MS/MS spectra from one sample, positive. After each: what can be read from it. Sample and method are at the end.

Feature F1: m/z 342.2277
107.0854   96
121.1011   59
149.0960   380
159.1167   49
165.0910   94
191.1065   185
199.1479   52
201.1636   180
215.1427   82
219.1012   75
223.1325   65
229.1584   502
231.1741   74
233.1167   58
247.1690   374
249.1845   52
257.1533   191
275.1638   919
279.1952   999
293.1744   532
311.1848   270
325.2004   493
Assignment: C18H32NO5+; most likely C18H28O5 as [M+NH4]+. No structure assigned. RT 579 s.
Assigned peaks: 325.2004 C18H29O5+ loss of NH3 | 311.1848 C17H27O5+ loss of CH5N | 293.1744 C17H25O4+ loss of CH7NO | 279.1952 C17H27O3+ loss of CH5NO2 | 275.1638 C17H23O3+ loss of CH9NO2 | 257.1533 C17H21O2+ loss of CH11NO3 | 249.1845 C16H25O2+ loss of C2H7NO3 | 247.1690 C16H23O2+ loss of C2H9NO3 | 231.1741 C16H23O+ | 229.1584 C16H21O+ | 223.1325 C13H19O3+ | 215.1427 C15H19O+ | 201.1636 C15H21+ | 199.1479 C15H19+ | 165.0910 C10H13O2+ | 159.1167 C12H15+ | 149.0960 C10H13O+ | 121.1011 C9H13+ | 107.0854 C8H11+

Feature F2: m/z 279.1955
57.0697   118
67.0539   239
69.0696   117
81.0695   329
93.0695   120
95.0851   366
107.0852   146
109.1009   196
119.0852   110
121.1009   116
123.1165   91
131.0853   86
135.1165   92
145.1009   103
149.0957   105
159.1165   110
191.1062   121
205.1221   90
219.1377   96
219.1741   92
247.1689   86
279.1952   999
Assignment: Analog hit: FA 17:2;O | [M+H-H2O]+ | delta +13.9793 | +O -H2. 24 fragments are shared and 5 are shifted. That gives C17H27O3+. Treat the relationship as a lead only. May be an in-source fragment of F1. RT 580 s.
Assigned peaks: 279.1952 precursor | 205.1221 C13H17O2+ loss of C4H10O | 191.1062 C12H15O2+ loss of C5H12O | 159.1165 C12H15+ | 149.0957 C10H13O+ | 145.1009 C11H13+ | 135.1165 C10H15+ | 131.0853 C10H11+ | 123.1165 C9H15+ | 121.1009 C9H13+ | 119.0852 C9H11+ | 109.1009 C8H13+ | 107.0852 C8H11+ | 95.0851 C7H11+ | 93.0695 C7H9+ | 81.0695 C6H9+ | 69.0696 C5H9+ | 67.0539 C5H7+ | 57.0697 C4H9+

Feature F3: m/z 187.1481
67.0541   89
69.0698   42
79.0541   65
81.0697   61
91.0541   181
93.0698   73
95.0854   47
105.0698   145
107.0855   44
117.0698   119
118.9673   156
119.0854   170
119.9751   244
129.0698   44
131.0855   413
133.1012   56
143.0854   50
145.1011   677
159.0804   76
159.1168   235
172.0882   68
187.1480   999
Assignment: The ion is C14H19+. RT 580 s.
Assigned peaks: 187.1480 precursor | 159.1168 C12H15+ loss of C2H4 | 145.1011 C11H13+ loss of C3H6 | 143.0854 C11H11+ loss of C3H8 | 133.1012 C10H13+ loss of C4H6 | 131.0855 C10H11+ loss of C4H8 | 129.0698 C10H9+ loss of C4H10 | 119.0854 C9H11+ loss of C5H8 | 117.0698 C9H9+ loss of C5H10 | 107.0855 C8H11+ loss of C6H8 | 105.0698 C8H9+ loss of C6H10 | 95.0854 C7H11+ loss of C7H8 | 93.0698 C7H9+ loss of C7H10 | 91.0541 C7H7+ loss of C7H12 | 81.0697 C6H9+ | 79.0541 C6H7+ | 69.0698 C5H9+ | 67.0541 C5H7+

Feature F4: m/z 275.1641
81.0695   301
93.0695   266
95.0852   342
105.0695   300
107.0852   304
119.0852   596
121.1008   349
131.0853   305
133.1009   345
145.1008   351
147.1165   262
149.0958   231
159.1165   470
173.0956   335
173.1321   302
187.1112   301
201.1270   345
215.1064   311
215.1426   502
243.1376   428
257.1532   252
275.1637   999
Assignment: The ion is C17H23O3+. RT 580 s.
Assigned peaks: 275.1637 precursor | 257.1532 C17H21O2+ loss of H2O | 243.1376 C16H19O2+ loss of CH4O | 215.1426 C15H19O+ loss of C2H4O2 | 215.1064 C14H15O2+ loss of C3H8O | 201.1270 C14H17O+ loss of C3H6O2 | 187.1112 C13H15O+ loss of C4H8O2 | 173.1321 C13H17+ | 173.0956 C12H13O+ | 159.1165 C12H15+ | 149.0958 C10H13O+ | 147.1165 C11H15+ | 145.1008 C11H13+ | 133.1009 C10H13+ | 131.0853 C10H11+ | 121.1008 C9H13+ | 119.0852 C9H11+ | 107.0852 C8H11+ | 105.0695 C8H9+ | 95.0852 C7H11+ | 93.0695 C7H9+ | 81.0695 C6H9+

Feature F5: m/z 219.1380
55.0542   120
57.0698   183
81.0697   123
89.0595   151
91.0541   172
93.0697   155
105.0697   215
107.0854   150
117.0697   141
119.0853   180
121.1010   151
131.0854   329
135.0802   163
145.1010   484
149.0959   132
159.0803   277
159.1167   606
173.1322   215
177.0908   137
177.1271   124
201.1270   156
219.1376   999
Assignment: The ion is C14H19O2+. RT 581 s.
Assigned peaks: 219.1376 precursor | 201.1270 C14H17O+ loss of H2O | 177.1271 C12H17O+ loss of C2H2O | 177.0908 C11H13O2+ loss of C3H6 | 173.1322 C13H17+ loss of CH2O2 | 159.1167 C12H15+ loss of C2H4O2 | 159.0803 C11H11O+ loss of C3H8O | 149.0959 C10H13O+ loss of C4H6O | 145.1010 C11H13+ loss of C3H6O2 | 135.0802 C9H11O+ loss of C5H8O | 131.0854 C10H11+ loss of C4H8O2 | 121.1010 C9H13+ loss of C5H6O2 | 119.0853 C9H11+ | 117.0697 C9H9+ | 107.0854 C8H11+ | 105.0697 C8H9+ | 93.0697 C7H9+ | 91.0541 C7H7+ | 81.0697 C6H9+ | 57.0698 C4H9+ | 55.0542 C4H7+

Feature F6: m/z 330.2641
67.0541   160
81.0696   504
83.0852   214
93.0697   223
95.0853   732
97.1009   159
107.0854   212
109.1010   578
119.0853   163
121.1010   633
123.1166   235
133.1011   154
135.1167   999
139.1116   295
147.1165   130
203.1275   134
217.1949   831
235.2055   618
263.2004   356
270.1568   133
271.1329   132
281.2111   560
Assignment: C18H36NO4+; most likely C18H32O4 as [M+NH4]+. No structure assigned. RT 583 s.
Assigned peaks: 281.2111 C17H29O3+ loss of CH7NO | 263.2004 C17H27O2+ loss of CH9NO2 | 235.2055 C16H27O+ loss of C2H9NO3 | 217.1949 C16H25+ | 203.1275 C10H19O4+ | 147.1165 C11H15+ | 139.1116 C9H15O+ | 135.1167 C10H15+ | 133.1011 C10H13+ | 123.1166 C9H15+ | 121.1010 C9H13+ | 119.0853 C9H11+ | 109.1010 C8H13+ | 107.0854 C8H11+ | 97.1009 C7H13+ | 95.0853 C7H11+ | 93.0697 C7H9+ | 83.0852 C6H11+ | 81.0696 C6H9+ | 67.0541 C5H7+

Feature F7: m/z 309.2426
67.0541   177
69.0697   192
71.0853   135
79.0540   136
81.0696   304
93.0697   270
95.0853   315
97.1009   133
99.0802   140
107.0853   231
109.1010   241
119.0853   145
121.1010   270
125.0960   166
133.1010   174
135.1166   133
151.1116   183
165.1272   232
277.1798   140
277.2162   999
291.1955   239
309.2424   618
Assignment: The ion is C19H33O3+. Class: Fatty Acyls. RT 583 s.
Assigned peaks: 309.2424 precursor | 277.2162 C18H29O2+ loss of CH4O | 165.1272 C11H17O+ | 151.1116 C10H15O+ | 135.1166 C10H15+ | 133.1010 C10H13+ | 125.0960 C8H13O+ | 121.1010 C9H13+ | 119.0853 C9H11+ | 109.1010 C8H13+ | 107.0853 C8H11+ | 99.0802 C6H11O+ | 97.1009 C7H13+ | 95.0853 C7H11+ | 93.0697 C7H9+ | 81.0696 C6H9+ | 79.0540 C6H7+ | 71.0853 C5H11+ | 69.0697 C5H9+ | 67.0541 C5H7+

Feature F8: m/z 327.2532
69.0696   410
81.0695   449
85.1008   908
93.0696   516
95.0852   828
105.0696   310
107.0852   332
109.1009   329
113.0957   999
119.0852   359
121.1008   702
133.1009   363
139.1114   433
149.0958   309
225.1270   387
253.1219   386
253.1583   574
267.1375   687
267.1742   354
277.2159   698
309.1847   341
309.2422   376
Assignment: C19H35O4+; most likely C19H34O4 as [M+H]+. No structure assigned. RT 584 s.
Assigned peaks: 309.2422 C19H33O3+ loss of H2O | 277.2159 C18H29O2+ loss of CH6O2 | 149.0958 C10H13O+ | 139.1114 C9H15O+ | 133.1009 C10H13+ | 121.1008 C9H13+ | 119.0852 C9H11+ | 113.0957 C7H13O+ | 109.1009 C8H13+ | 107.0852 C8H11+ | 105.0696 C8H9+ | 95.0852 C7H11+ | 93.0696 C7H9+ | 85.1008 C6H13+ | 81.0695 C6H9+ | 69.0696 C5H9+

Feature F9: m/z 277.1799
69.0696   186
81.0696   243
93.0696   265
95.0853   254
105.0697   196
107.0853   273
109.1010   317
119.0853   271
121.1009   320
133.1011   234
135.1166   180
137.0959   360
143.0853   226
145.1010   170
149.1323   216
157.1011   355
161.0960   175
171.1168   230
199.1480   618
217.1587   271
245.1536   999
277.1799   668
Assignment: The ion is C17H25O3+. RT 585 s.
Assigned peaks: 277.1799 precursor | 245.1536 C16H21O2+ loss of CH4O | 217.1587 C15H21O+ loss of C2H4O2 | 199.1480 C15H19+ loss of C2H6O3 | 171.1168 C13H15+ | 161.0960 C11H13O+ | 157.1011 C12H13+ | 149.1323 C11H17+ | 145.1010 C11H13+ | 143.0853 C11H11+ | 137.0959 C9H13O+ | 135.1166 C10H15+ | 133.1011 C10H13+ | 121.1009 C9H13+ | 119.0853 C9H11+ | 109.1010 C8H13+ | 107.0853 C8H11+ | 105.0697 C8H9+ | 95.0853 C7H11+ | 93.0696 C7H9+ | 81.0696 C6H9+ | 69.0696 C5H9+

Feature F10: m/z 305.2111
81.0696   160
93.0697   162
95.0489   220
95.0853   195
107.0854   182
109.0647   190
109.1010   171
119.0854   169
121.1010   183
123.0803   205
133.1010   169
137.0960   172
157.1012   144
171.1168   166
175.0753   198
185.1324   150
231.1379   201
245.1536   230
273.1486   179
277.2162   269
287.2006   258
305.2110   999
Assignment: The ion is C19H29O3+. RT 586 s.
Assigned peaks: 305.2110 precursor | 287.2006 C19H27O2+ loss of H2O | 277.2162 C18H29O2+ loss of CO | 245.1536 C16H21O2+ loss of C3H8O | 231.1379 C15H19O2+ loss of C4H10O | 185.1324 C14H17+ | 175.0753 C11H11O2+ | 171.1168 C13H15+ | 157.1012 C12H13+ | 137.0960 C9H13O+ | 133.1010 C10H13+ | 123.0803 C8H11O+ | 121.1010 C9H13+ | 119.0854 C9H11+ | 109.1010 C8H13+ | 109.0647 C7H9O+ | 107.0854 C8H11+ | 95.0853 C7H11+ | 95.0489 C6H7O+ | 93.0697 C7H9+ | 81.0696 C6H9+

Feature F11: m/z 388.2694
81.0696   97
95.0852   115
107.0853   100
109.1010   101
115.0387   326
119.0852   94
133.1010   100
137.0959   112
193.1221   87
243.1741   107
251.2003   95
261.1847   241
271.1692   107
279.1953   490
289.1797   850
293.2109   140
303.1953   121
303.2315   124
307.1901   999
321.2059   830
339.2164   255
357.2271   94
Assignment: C20H38NO6+; most likely C20H34O6 as [M+NH4]+. No structure assigned. RT 586 s.
Assigned peaks: 357.2271 C19H33O6+ loss of CH5N | 339.2164 C19H31O5+ loss of CH7NO | 321.2059 C19H29O4+ loss of CH9NO2 | 307.1901 C18H27O4+ loss of C2H11NO2 | 303.1953 C19H27O3+ loss of CH11NO3 | 293.2109 C18H29O3+ loss of C2H9NO3 | 289.1797 C18H25O3+ loss of C2H13NO3 | 279.1953 C17H27O3+ | 271.1692 C18H23O2+ | 261.1847 C17H25O2+ | 251.2003 C16H27O2+ | 243.1741 C17H23O+ | 193.1221 C12H17O2+ | 137.0959 C9H13O+ | 133.1010 C10H13+ | 119.0852 C9H11+ | 115.0387 C5H7O3+ | 109.1010 C8H13+ | 107.0853 C8H11+ | 95.0852 C7H11+ | 81.0696 C6H9+

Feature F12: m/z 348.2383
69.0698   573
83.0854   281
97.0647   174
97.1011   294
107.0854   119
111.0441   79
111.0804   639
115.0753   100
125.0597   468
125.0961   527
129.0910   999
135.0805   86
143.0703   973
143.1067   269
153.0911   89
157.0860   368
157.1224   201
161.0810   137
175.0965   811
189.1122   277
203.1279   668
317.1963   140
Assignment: C17H34NO6+; most likely C17H30O6 as [M+NH4]+. No structure assigned. RT 587 s.
Assigned peaks: 317.1963 C16H29O6+ loss of CH5N | 203.1279 C10H19O4+ | 189.1122 C9H17O4+ | 175.0965 C8H15O4+ | 161.0810 C7H13O4+ | 157.1224 C9H17O2+ | 157.0860 C8H13O3+ | 153.0911 C9H13O2+ | 143.1067 C8H15O2+ | 143.0703 C7H11O3+ | 135.0805 C9H11O+ | 129.0910 C7H13O2+ | 125.0961 C8H13O+ | 125.0597 C7H9O2+ | 115.0753 C6H11O2+ | 111.0804 C7H11O+ | 111.0441 C6H7O2+ | 107.0854 C8H11+ | 97.1011 C7H13+ | 97.0647 C6H9O+ | 83.0854 C6H11+ | 69.0698 C5H9+

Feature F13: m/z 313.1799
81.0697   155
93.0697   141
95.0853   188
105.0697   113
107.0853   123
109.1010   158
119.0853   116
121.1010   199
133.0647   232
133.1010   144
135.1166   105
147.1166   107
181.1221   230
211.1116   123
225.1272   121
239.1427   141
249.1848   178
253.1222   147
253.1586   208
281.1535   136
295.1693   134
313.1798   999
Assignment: The ion is C20H25O3+. RT 587 s.
Assigned peaks: 313.1798 precursor | 295.1693 C20H23O2+ loss of H2O | 281.1535 C19H21O2+ loss of CH4O | 253.1586 C18H21O+ loss of C2H4O2 | 253.1222 C17H17O2+ loss of C3H8O | 239.1427 C17H19O+ loss of C3H6O2 | 225.1272 C16H17O+ loss of C4H8O2 | 211.1116 C15H15O+ | 181.1221 C11H17O2+ | 147.1166 C11H15+ | 135.1166 C10H15+ | 133.1010 C10H13+ | 133.0647 C9H9O+ | 121.1010 C9H13+ | 119.0853 C9H11+ | 109.1010 C8H13+ | 107.0853 C8H11+ | 105.0697 C8H9+ | 95.0853 C7H11+ | 93.0697 C7H9+ | 81.0697 C6H9+

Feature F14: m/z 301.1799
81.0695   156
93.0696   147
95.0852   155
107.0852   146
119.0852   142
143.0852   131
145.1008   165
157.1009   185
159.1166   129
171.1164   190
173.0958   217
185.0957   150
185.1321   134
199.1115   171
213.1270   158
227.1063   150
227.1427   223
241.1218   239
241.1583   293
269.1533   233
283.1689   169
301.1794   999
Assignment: The ion is C19H25O3+. RT 588 s.
Assigned peaks: 301.1794 precursor | 283.1689 C19H23O2+ loss of H2O | 269.1533 C18H21O2+ loss of CH4O | 241.1583 C17H21O+ loss of C2H4O2 | 241.1218 C16H17O2+ loss of C3H8O | 227.1427 C16H19O+ loss of C3H6O2 | 227.1063 C15H15O2+ loss of C4H10O | 213.1270 C15H17O+ loss of C4H8O2 | 199.1115 C14H15O+ | 185.1321 C14H17+ | 185.0957 C13H13O+ | 173.0958 C12H13O+ | 171.1164 C13H15+ | 159.1166 C12H15+ | 157.1009 C12H13+ | 145.1008 C11H13+ | 143.0852 C11H11+ | 119.0852 C9H11+ | 107.0852 C8H11+ | 95.0852 C7H11+ | 93.0696 C7H9+ | 81.0695 C6H9+

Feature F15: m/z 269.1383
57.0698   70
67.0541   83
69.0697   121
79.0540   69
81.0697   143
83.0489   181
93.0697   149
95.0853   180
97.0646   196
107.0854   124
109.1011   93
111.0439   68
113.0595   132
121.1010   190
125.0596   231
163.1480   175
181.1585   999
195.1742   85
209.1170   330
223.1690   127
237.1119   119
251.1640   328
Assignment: The ion is C14H21O5+. RT 588 s.
Assigned peaks: 237.1119 C13H17O4+ loss of CH4O | 209.1170 C12H17O3+ loss of C2H4O2 | 181.1585 C12H21O+ loss of C2O4 | 163.1480 C12H19+ | 125.0596 C7H9O2+ | 121.1010 C9H13+ | 113.0595 C6H9O2+ | 111.0439 C6H7O2+ | 109.1011 C8H13+ | 107.0854 C8H11+ | 97.0646 C6H9O+ | 95.0853 C7H11+ | 93.0697 C7H9+ | 83.0489 C5H7O+ | 81.0697 C6H9+ | 79.0540 C6H7+ | 69.0697 C5H9+ | 67.0541 C5H7+ | 57.0698 C4H9+

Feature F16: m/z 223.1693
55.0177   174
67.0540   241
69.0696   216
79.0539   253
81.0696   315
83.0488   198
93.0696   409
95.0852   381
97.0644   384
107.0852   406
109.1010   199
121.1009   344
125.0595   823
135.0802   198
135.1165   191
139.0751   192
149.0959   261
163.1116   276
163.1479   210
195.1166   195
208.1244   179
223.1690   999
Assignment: The ion is C14H23O2+. RT 590 s.
Assigned peaks: 223.1690 precursor | 163.1479 C12H19+ loss of C2H4O2 | 163.1116 C11H15O+ loss of C3H8O | 149.0959 C10H13O+ loss of C4H10O | 139.0751 C8H11O2+ loss of C6H12 | 135.1165 C10H15+ loss of C4H8O2 | 135.0802 C9H11O+ loss of C5H12O | 125.0595 C7H9O2+ loss of C7H14 | 121.1009 C9H13+ | 109.1010 C8H13+ | 107.0852 C8H11+ | 97.0644 C6H9O+ | 95.0852 C7H11+ | 93.0696 C7H9+ | 83.0488 C5H7O+ | 81.0696 C6H9+ | 79.0539 C6H7+ | 69.0696 C5H9+ | 67.0540 C5H7+ | 55.0177 C3H3O+

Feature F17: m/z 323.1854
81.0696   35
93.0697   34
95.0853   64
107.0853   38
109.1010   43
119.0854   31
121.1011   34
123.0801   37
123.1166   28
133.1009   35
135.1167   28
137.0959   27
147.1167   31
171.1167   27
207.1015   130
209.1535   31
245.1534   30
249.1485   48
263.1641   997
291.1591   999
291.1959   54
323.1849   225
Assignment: C18H27O5+; most likely C18H26O5 as [M+H]+. No structure assigned. RT 591 s.
Assigned peaks: 323.1849 precursor | 291.1591 C17H23O4+ loss of CH4O | 263.1641 C16H23O3+ loss of C2H4O2 | 249.1485 C15H21O3+ loss of C3H6O2 | 207.1015 C12H15O3+ | 109.1010 C8H13+ | 95.0853 C7H11+

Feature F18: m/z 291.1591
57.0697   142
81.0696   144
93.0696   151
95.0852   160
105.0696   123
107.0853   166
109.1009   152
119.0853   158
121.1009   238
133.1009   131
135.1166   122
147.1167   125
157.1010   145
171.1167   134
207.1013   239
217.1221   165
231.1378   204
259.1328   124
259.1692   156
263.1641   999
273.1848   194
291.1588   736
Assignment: The ion is C17H23O4+. RT 591 s.
Assigned peaks: 291.1588 precursor | 263.1641 C16H23O3+ loss of CO | 259.1328 C16H19O3+ loss of CH4O | 231.1378 C15H19O2+ loss of C2H4O2 | 217.1221 C14H17O2+ loss of C3H6O2 | 207.1013 C12H15O3+ loss of C5H8O | 171.1167 C13H15+ | 157.1010 C12H13+ | 147.1167 C11H15+ | 135.1166 C10H15+ | 133.1009 C10H13+ | 121.1009 C9H13+ | 119.0853 C9H11+ | 109.1009 C8H13+ | 107.0853 C8H11+ | 105.0696 C8H9+ | 95.0852 C7H11+ | 93.0696 C7H9+ | 81.0696 C6H9+ | 57.0697 C4H9+

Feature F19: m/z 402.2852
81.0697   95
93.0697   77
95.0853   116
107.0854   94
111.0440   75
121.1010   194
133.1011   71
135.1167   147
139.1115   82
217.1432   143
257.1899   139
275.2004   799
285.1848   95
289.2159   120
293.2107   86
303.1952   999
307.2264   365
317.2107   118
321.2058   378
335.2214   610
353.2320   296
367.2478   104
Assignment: C21H40NO6+; most likely C21H36O6 as [M+NH4]+. No structure assigned. RT 591 s.
Assigned peaks: 367.2478 C21H35O5+ loss of H2O + NH3 | 353.2320 C20H33O5+ loss of CH7NO | 335.2214 C20H31O4+ loss of CH9NO2 | 321.2058 C19H29O4+ loss of C2H11NO2 | 317.2107 C20H29O3+ loss of CH11NO3 | 307.2264 C19H31O3+ loss of C2H9NO3 | 303.1952 C19H27O3+ loss of C2H13NO3 | 293.2107 C18H29O3+ | 289.2159 C19H29O2+ | 285.1848 C19H25O2+ | 275.2004 C18H27O2+ | 257.1899 C18H25O+ | 217.1432 C11H21O4+ | 139.1115 C9H15O+ | 135.1167 C10H15+ | 133.1011 C10H13+ | 121.1010 C9H13+ | 111.0440 C6H7O2+ | 107.0854 C8H11+ | 95.0853 C7H11+ | 93.0697 C7H9+ | 81.0697 C6H9+

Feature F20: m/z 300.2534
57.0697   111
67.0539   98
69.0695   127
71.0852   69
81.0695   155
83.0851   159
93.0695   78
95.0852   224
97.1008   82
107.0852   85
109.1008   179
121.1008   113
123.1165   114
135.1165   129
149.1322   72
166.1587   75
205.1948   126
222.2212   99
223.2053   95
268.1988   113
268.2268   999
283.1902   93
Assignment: C17H34NO3+; most likely C17H33NO3 as [M+H]+. No structure assigned. RT 592 s.
Assigned peaks: 268.2268 C16H30NO2+ loss of CH4O | 223.2053 C15H27O+ loss of C2H7NO2 | 222.2212 C15H28N+ loss of C2H6O3 | 205.1948 C15H25+ loss of C2H9NO3 | 166.1587 C11H20N+ | 149.1322 C11H17+ | 135.1165 C10H15+ | 123.1165 C9H15+ | 121.1008 C9H13+ | 109.1008 C8H13+ | 107.0852 C8H11+ | 97.1008 C7H13+ | 95.0852 C7H11+ | 93.0695 C7H9+ | 83.0851 C6H11+ | 81.0695 C6H9+ | 71.0852 C5H11+ | 69.0695 C5H9+ | 67.0539 C5H7+ | 57.0697 C4H9+

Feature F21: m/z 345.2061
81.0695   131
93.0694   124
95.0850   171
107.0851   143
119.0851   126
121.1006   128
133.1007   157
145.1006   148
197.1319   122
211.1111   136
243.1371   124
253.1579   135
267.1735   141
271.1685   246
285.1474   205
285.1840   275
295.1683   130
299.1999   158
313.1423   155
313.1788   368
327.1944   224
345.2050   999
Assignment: The ion is C21H29O4+. RT 593 s.
Assigned peaks: 345.2050 precursor | 327.1944 C21H27O3+ loss of H2O | 313.1788 C20H25O3+ loss of CH4O | 299.1999 C20H27O2+ loss of CH2O2 | 295.1683 C20H23O2+ loss of CH6O2 | 285.1840 C19H25O2+ loss of C2H4O2 | 285.1474 C18H21O3+ loss of C3H8O | 271.1685 C18H23O2+ loss of C3H6O2 | 267.1735 C19H23O+ loss of C2H6O3 | 253.1579 C18H21O+ loss of C3H8O3 | 243.1371 C16H19O2+ | 211.1111 C15H15O+ | 197.1319 C15H17+ | 145.1006 C11H13+ | 133.1007 C10H13+ | 121.1006 C9H13+ | 119.0851 C9H11+ | 107.0851 C8H11+ | 95.0850 C7H11+ | 93.0694 C7H9+ | 81.0695 C6H9+

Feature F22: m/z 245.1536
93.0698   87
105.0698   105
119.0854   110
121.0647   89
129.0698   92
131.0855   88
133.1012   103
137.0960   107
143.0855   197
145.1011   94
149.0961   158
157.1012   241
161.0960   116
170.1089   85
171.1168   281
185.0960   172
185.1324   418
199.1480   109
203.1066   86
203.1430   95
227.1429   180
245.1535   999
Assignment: The ion is C16H21O2+. RT 593 s.
Assigned peaks: 245.1535 precursor | 227.1429 C16H19O+ loss of H2O | 203.1430 C14H19O+ loss of C2H2O | 203.1066 C13H15O2+ loss of C3H6 | 199.1480 C15H19+ loss of CH2O2 | 185.1324 C14H17+ loss of C2H4O2 | 185.0960 C13H13O+ loss of C3H8O | 171.1168 C13H15+ loss of C3H6O2 | 170.1089 C13H14+• | 161.0960 C11H13O+ loss of C5H8O | 157.1012 C12H13+ loss of C4H8O2 | 149.0961 C10H13O+ loss of C6H8O | 145.1011 C11H13+ | 143.0855 C11H11+ | 137.0960 C9H13O+ | 133.1012 C10H13+ | 131.0855 C10H11+ | 129.0698 C10H9+ | 121.0647 C8H9O+ | 119.0854 C9H11+ | 105.0698 C8H9+ | 93.0698 C7H9+

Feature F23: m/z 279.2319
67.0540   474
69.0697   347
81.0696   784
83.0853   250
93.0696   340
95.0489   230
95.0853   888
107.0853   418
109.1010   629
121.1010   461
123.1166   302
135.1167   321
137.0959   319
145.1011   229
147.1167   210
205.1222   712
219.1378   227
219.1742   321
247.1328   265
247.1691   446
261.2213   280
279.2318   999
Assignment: The ion is C18H31O2+. RT 593 s.
Assigned peaks: 279.2318 precursor | 261.2213 C18H29O+ loss of H2O | 219.1742 C15H23O+ loss of C3H8O | 147.1167 C11H15+ | 145.1011 C11H13+ | 137.0959 C9H13O+ | 135.1167 C10H15+ | 123.1166 C9H15+ | 121.1010 C9H13+ | 109.1010 C8H13+ | 107.0853 C8H11+ | 95.0853 C7H11+ | 95.0489 C6H7O+ | 93.0696 C7H9+ | 83.0853 C6H11+ | 81.0696 C6H9+ | 69.0697 C5H9+ | 67.0540 C5H7+

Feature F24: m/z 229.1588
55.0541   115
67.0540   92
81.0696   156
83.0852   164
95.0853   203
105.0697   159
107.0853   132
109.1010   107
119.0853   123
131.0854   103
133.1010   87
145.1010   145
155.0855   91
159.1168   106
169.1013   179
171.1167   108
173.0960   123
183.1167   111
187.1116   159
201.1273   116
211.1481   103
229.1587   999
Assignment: The ion is C16H21O+. RT 595 s.
Assigned peaks: 229.1587 precursor | 211.1481 C16H19+ loss of H2O | 201.1273 C14H17O+ loss of C2H4 | 187.1116 C13H15O+ loss of C3H6 | 183.1167 C14H15+ loss of C2H6O | 173.0960 C12H13O+ loss of C4H8 | 171.1167 C13H15+ loss of C3H6O | 169.1013 C13H13+ loss of C3H8O | 159.1168 C12H15+ loss of C4H6O | 155.0855 C12H11+ loss of C4H10O | 145.1010 C11H13+ loss of C5H8O | 133.1010 C10H13+ loss of C6H8O | 131.0854 C10H11+ loss of C6H10O | 119.0853 C9H11+ | 109.1010 C8H13+ | 107.0853 C8H11+ | 105.0697 C8H9+ | 95.0853 C7H11+ | 83.0852 C6H11+ | 81.0696 C6H9+ | 67.0540 C5H7+ | 55.0541 C4H7+

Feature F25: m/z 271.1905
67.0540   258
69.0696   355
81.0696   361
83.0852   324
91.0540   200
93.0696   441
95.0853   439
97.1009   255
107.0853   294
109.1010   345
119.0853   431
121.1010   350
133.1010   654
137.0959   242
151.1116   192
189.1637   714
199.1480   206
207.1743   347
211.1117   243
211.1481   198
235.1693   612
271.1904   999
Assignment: The ion is C15H27O4+. Class: Fatty Acyls. RT 595 s.
Assigned peaks: 271.1904 precursor | 235.1693 C15H23O2+ loss of 2 H2O | 207.1743 C14H23O+ loss of CH2O2 + H2O | 199.1480 C15H19+ loss of H8O4 | 189.1637 C14H21+ loss of CH6O4 | 151.1116 C10H15O+ | 137.0959 C9H13O+ | 133.1010 C10H13+ | 121.1010 C9H13+ | 119.0853 C9H11+ | 109.1010 C8H13+ | 107.0853 C8H11+ | 97.1009 C7H13+ | 95.0853 C7H11+ | 93.0696 C7H9+ | 91.0540 C7H7+ | 83.0852 C6H11+ | 81.0696 C6H9+ | 69.0696 C5H9+ | 67.0540 C5H7+

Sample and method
Acquired on: Orbitrap Fusion Lumos
Sample metadata: method: positive mode, MS2, Orbitrap Fusion Lumos; material: marine dissolved organic matter
Title: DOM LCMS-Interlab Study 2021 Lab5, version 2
